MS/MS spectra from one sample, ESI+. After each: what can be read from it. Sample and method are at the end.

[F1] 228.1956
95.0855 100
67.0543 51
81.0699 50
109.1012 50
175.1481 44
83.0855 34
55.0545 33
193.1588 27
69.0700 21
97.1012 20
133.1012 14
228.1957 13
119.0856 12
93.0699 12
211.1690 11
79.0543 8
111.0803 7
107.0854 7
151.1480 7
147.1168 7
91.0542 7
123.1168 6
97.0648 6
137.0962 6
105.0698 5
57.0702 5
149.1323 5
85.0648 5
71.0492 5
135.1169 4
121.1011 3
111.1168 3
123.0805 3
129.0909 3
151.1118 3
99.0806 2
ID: Fragments: 109.1012 C8H13+, 95.0855 C7H11+, 81.0699 C6H9+, 67.0543 C5H7+. The ion is C13H26NO2+. It comes off at 161 s.

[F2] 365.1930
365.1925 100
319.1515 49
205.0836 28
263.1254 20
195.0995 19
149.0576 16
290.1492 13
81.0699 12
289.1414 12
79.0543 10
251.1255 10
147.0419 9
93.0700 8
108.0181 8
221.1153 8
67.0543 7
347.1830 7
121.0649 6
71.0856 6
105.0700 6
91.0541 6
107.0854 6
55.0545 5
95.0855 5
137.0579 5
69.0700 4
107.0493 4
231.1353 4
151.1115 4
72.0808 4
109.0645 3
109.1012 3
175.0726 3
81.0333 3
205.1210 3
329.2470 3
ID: Peaks explained: 319.1515 C16H24NaO5+, 263.1254 C13H20NaO4+, 205.0836 C10H14NaO3+, 195.0995 C9H16NaO3+. Likely formula C18H30O6 ([M+Na]+, ion C18H30NaO6+). It comes off at 162 s.

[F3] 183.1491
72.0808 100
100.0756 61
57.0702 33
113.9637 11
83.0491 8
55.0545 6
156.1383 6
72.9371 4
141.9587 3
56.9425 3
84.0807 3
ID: Peaks explained: 100.0756 C5H10NO+, 72.0808 C4H10N+. The ion is C10H19N2O+. It comes off at 162 s.

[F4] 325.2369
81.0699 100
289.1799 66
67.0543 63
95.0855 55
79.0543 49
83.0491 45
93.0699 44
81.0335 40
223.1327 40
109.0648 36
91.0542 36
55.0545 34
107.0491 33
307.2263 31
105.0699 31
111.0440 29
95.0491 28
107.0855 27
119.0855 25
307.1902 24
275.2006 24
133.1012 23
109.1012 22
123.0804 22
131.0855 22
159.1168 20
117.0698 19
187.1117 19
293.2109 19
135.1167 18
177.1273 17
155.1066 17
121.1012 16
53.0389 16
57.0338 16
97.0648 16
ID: Fragment formulas: 81.0699 C6H9+, 67.0543 C5H7+. The ion is C19H33O4+. It comes off at 162 s.

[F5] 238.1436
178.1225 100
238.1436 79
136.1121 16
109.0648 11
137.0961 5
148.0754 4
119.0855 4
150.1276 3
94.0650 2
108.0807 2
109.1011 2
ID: Fragment formulas: 178.1225 C11H16NO+, 137.0961 C9H13O+, 136.1121 C9H14N+, 109.0648 C7H9O+. Likely formula C13H19NO3 ([M+H]+, ion C13H20NO3+). Class: Azoles. It comes off at 163 s.

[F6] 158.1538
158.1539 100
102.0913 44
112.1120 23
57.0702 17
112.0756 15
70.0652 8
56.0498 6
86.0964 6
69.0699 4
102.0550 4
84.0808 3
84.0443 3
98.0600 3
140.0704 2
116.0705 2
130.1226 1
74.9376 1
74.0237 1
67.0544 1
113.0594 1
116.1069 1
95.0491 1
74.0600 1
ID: Main product ions: 112.1120 C7H14N+, 102.0913 C5H12NO+. Likely formula C9H19NO ([M+H]+, ion C9H20NO+). It comes off at 164 s.
Chance of each structure for C9H19NO [M+H]+: N,N-dibutylformamide, CCCCN(C=O)CCCC, p=12% | N-(2-methylpropyl)pentanamide, CCCCC(=O)NCC(C)C, p=4% | not listed, p=84%

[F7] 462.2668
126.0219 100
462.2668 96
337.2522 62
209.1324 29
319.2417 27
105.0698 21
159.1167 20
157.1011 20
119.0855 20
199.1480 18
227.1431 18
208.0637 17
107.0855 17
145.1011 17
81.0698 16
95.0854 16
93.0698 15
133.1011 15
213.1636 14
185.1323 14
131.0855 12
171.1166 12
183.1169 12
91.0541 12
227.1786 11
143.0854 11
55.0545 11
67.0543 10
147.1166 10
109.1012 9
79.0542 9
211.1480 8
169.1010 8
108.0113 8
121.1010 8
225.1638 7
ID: Fragments: 337.2522 C24H33O+, 319.2417 C24H31+, 209.1324 C16H17+, 159.1167 C12H15+, 126.0219 C2H8NO3S+, 105.0698 C8H9+. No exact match. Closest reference: Taurocholic acid, CC(CCC(=O)NCCS(=O)(=O)O)C1CCC2C3C(O)CC4CC(O)CCC4(C)C3CC(O)C12C ([M+H-2H2O]+ 480.2778), shifted by -18.0106 (-H2O). Ion formula C26H40NO4S+. It comes off at 165 s.

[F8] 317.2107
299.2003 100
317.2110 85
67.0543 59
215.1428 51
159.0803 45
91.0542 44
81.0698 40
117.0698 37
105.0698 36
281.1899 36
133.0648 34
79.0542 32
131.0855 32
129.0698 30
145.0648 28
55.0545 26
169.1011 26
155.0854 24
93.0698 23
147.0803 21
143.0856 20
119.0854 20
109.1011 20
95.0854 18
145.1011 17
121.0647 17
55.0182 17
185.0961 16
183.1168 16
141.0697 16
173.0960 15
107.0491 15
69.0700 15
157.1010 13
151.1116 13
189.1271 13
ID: Peaks explained: 299.2003 C20H27O2+, 215.1428 C15H19O+, 67.0543 C5H7+. The ion is C20H29O3+. It comes off at 165 s.

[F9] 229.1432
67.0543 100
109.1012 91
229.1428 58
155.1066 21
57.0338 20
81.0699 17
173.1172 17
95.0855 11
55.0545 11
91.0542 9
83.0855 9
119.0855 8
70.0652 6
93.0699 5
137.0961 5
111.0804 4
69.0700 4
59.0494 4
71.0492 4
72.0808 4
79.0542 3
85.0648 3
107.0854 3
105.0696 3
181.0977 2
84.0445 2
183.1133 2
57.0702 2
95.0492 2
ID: Peaks explained: 155.1066 C9H15O2+, 109.1012 C8H13+, 67.0543 C5H7+. Likely formula C12H20O4 ([M+H]+, ion C12H21O4+). It comes off at 166 s.

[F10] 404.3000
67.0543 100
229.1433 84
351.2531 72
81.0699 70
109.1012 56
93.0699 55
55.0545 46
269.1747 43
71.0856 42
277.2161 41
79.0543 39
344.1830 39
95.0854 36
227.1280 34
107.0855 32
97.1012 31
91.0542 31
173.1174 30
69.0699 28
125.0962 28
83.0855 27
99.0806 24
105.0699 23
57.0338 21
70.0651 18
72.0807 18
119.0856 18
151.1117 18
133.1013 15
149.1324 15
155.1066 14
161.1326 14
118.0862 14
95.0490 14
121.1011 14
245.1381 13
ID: Peaks explained: 351.2531 C21H35O4+, 229.1433 C12H21O4+, 67.0543 C5H7+. Likely formula C21H38O6 ([M+NH4]+, ion C21H42NO6+). It comes off at 166 s.

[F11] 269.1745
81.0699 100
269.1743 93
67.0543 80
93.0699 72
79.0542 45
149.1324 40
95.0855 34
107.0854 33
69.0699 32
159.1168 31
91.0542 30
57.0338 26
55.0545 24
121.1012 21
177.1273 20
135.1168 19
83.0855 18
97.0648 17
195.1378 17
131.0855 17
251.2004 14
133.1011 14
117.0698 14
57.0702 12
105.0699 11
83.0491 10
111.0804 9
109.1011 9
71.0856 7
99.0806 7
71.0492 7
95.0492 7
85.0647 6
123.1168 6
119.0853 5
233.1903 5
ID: Fragment formulas: 81.0699 C6H9+, 67.0543 C5H7+. The ion is C15H25O4+. It comes off at 166 s.

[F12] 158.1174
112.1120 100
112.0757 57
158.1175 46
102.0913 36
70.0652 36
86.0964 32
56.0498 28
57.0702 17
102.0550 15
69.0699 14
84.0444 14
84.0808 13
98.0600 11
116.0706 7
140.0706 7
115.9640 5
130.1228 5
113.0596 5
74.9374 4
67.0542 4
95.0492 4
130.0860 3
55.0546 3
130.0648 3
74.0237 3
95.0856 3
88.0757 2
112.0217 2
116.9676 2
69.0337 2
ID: Assigned ions: 112.1120 C7H14N+, 112.0757 C6H10NO+, 102.0913 C5H12NO+, 86.0964 C5H12N+, 70.0652 C4H8N+, 56.0498 C3H6N+. The ion is C8H16NO2+. It comes off at 167 s.

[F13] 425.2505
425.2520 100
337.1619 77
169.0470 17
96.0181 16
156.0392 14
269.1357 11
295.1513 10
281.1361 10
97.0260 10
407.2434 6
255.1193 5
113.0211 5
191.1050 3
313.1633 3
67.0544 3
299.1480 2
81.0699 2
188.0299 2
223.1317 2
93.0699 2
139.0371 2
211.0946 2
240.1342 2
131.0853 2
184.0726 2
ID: Fragments: 337.1619 C16H26NaO6+, 295.1513 C14H24NaO5+, 281.1361 C13H22NaO5+, 269.1357 C12H22NaO5+, 169.0470 C6H10NaO4+, 97.0260 C3H6NaO2+. Likely formula C21H38O7 ([M+Na]+, ion C21H38NaO7+). It comes off at 167 s.

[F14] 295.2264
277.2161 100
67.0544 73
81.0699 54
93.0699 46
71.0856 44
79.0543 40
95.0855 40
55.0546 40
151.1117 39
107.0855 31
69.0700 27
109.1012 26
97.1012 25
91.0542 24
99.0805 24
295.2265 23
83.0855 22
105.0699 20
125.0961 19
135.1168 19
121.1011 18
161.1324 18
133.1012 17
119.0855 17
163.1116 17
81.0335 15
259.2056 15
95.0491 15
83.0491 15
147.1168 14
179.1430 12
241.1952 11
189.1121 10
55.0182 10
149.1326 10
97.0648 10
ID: Assigned ions: 277.2161 C18H29O2+, 67.0544 C5H7+. The ion is C18H31O3+. It comes off at 168 s.

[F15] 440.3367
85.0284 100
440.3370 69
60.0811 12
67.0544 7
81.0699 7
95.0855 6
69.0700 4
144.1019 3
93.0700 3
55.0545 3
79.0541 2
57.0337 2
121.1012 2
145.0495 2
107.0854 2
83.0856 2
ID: Fragments are those of a acylcarnitine. Mass fits CAR 18:2;O, C25H45NO5, as [M+H]+. Only the carbons, unsaturation and extra oxygens of the chain are known. It comes off at 168 s.

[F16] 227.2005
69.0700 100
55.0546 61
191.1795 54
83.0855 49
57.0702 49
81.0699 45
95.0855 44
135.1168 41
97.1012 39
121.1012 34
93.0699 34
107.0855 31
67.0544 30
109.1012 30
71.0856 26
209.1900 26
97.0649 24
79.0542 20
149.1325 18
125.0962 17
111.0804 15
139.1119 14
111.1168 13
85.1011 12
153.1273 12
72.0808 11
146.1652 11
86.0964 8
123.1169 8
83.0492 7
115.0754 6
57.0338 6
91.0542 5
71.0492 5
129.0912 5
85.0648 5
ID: Main product ions: 191.1795 C14H23+, 83.0855 C6H11+, 81.0699 C6H9+, 69.0700 C5H9+, 57.0702 C4H9+, 55.0546 C4H7+. The ion is C14H27O2+. It comes off at 168 s.

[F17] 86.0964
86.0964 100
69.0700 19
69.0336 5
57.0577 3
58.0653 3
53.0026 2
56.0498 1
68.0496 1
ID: Peaks explained: 69.0700 C5H9+, 58.0653 C3H8N+, 56.0498 C3H6N+. The ion is C5H12N+. It comes off at 169 s.

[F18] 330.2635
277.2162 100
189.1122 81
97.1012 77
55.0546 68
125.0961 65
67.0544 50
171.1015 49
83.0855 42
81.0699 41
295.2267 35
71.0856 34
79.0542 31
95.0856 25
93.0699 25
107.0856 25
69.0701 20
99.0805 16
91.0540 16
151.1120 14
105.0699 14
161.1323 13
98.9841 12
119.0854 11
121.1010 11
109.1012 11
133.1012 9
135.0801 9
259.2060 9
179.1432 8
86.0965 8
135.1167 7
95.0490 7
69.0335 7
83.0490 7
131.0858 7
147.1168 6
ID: Assigned ions: 277.2162 C18H29O2+, 189.1122 C9H17O4+, 125.0961 C8H13O+, 97.1012 C7H13+, 67.0544 C5H7+, 55.0546 C4H7+. The ion is C18H36NO4+. Class: Fatty Acyls. It comes off at 169 s.

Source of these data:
Organism: Mus musculus
Acquired on: Q Exactive
Study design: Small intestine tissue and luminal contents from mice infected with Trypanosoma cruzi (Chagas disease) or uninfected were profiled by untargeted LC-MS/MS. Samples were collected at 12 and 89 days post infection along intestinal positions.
Material: small intestine tissue
Method: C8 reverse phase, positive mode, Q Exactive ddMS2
Health: healthy
Distance from anus: 10 cm
Treatment: uninfected control
Setting: ileum
Time: 12 days post infection
Title: Mice GIMap Small-Intestine Positive
Accession: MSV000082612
